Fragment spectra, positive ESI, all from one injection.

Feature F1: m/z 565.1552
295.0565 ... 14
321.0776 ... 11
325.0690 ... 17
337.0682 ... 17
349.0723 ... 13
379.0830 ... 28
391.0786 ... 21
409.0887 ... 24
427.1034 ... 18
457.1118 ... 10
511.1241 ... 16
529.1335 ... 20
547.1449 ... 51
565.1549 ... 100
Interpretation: Neutral formula C26H28O14 ([M+H]+); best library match Isoschaftoside, SMILES O=c1cc(-c2ccc(O)cc2)oc2c(C3OC(CO)C(O)C(O)C3O)c(O)c(C3OCC(O)C(O)C3O)c(O)c12. No standard was run, so an isomer is possible. RT 148 s.
Peak formulas, by exact mass: m/z 321.0776 C19H13O5+; m/z 325.0690 C18H13O6+; m/z 337.0682 C19H13O6+; m/z 379.0830 C14H19O12+; m/z 457.1118 C23H21O10+; m/z 511.1241 C26H23O11+ loss of 3 H2O; m/z 529.1335 C26H25O12+ loss of 2 H2O; m/z 547.1449 C26H27O13+ loss of H2O; m/z 565.1549 C26H29O14+ (precursor)

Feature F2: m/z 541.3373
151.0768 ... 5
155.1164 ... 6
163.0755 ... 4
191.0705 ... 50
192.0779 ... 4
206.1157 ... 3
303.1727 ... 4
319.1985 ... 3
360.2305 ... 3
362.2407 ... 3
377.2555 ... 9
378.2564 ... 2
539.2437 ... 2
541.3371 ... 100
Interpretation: Likely formula C30H44N4O5 ([M+H]+, ion C30H45N4O5+). RT 142 s.
Peak formulas, by exact mass: m/z 151.0768 C9H11O2+; m/z 155.1164 C8H15N2O+; m/z 163.0755 C10H11O2+; m/z 191.0705 C11H11O3+; m/z 192.0779 C9H10N3O2+; m/z 362.2407 C20H32N3O3+; m/z 541.3371 C30H45N4O5+ (precursor)

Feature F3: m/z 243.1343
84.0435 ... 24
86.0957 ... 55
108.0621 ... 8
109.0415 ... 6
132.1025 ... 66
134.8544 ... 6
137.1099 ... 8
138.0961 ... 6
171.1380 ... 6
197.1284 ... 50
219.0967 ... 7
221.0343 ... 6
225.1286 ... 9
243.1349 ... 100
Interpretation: Likely formula C11H18N2O4 ([M+H]+, ion C11H19N2O4+). RT 140 s.
Peak formulas, by exact mass: m/z 84.0435 C4H6NO+; m/z 86.0957 C5H12N+; m/z 132.1025 C6H14NO2+; m/z 171.1380 C10H19O2+ loss of CN2O2; m/z 197.1284 C10H17N2O2+ loss of CH2O2; m/z 243.1349 C11H19N2O4+ (precursor)
Ranked candidates for C11H18N2O4 [M+H]+: 0.31 Pyroglutamylleucine, CC(C)CC(NC(=O)C1CCC(=O)N1)C(=O)O; 0.07 2-[(5-oxopyrrolidine-2-carbonyl)amino]hexanoic acid, CCCCC(NC(=O)C1CCC(=O)N1)C(=O)O; 0.06 PyroglutamylIsoleucine, CCC(C)C(NC(=O)C1CCC(=O)N1)C(=O)O; 0.56 not listed

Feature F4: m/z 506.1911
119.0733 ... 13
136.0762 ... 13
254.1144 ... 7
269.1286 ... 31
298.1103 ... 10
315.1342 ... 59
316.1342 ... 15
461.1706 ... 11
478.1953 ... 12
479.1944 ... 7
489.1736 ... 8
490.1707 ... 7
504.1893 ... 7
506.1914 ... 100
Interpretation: Likely formula C27H27N3O7 ([M+H]+, ion C27H28N3O7+). RT 139 s.
Peak formulas, by exact mass: m/z 136.0762 C8H10NO+; m/z 254.1144 C11H16N3O4+; m/z 269.1286 C16H17N2O2+; m/z 315.1342 C17H19N2O4+; m/z 316.1342 C21H18NO2+; m/z 461.1706 C26H25N2O6+ loss of CH3NO; m/z 478.1953 C26H28N3O6+ loss of CO; m/z 506.1914 C27H28N3O7+ (precursor)
Ranked candidates for C27H27N3O7 [M+H]+: 0.14 NC1Cc2ccc(O)c(c2)Oc2ccc(cc2)CC(C(=O)O)NC(=O)C(Cc2ccc(O)cc2)NC1=O (in silico); 0.03 NC1Cc2ccc(cc2)Oc2cc(ccc2O)CC(C(=O)O)N=C(O)C(Cc2ccc(O)cc2)N=C1O (in silico); 0.83 not listed

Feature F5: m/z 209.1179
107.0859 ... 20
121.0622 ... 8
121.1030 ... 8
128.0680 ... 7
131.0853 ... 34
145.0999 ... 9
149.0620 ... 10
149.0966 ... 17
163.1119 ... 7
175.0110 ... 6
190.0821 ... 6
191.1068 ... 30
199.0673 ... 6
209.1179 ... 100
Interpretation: The ion is C12H17O3+. RT 150 s.
Peak formulas, by exact mass: m/z 107.0859 C8H11+; m/z 131.0853 C10H11+ loss of C2H6O3; m/z 145.0999 C11H13+ loss of CH2O2 + H2O; m/z 149.0966 C10H13O+ loss of C2H4O2; m/z 163.1119 C11H15O+ loss of CH2O2; m/z 191.1068 C12H15O2+ loss of H2O; m/z 209.1179 C12H17O3+ (precursor)

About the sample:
Organism or sample type: Mus musculus
Mass spectrometer: maXis
Run details: extract: ethanol-water (9:1); time: 6 months; method: reverse phase C18, ESI positive, maXis Impact HD; material: feces; treatment: normal chow diet; strain: C57Bl/6; health: NASH, HCC; antibiotics: none
Dataset: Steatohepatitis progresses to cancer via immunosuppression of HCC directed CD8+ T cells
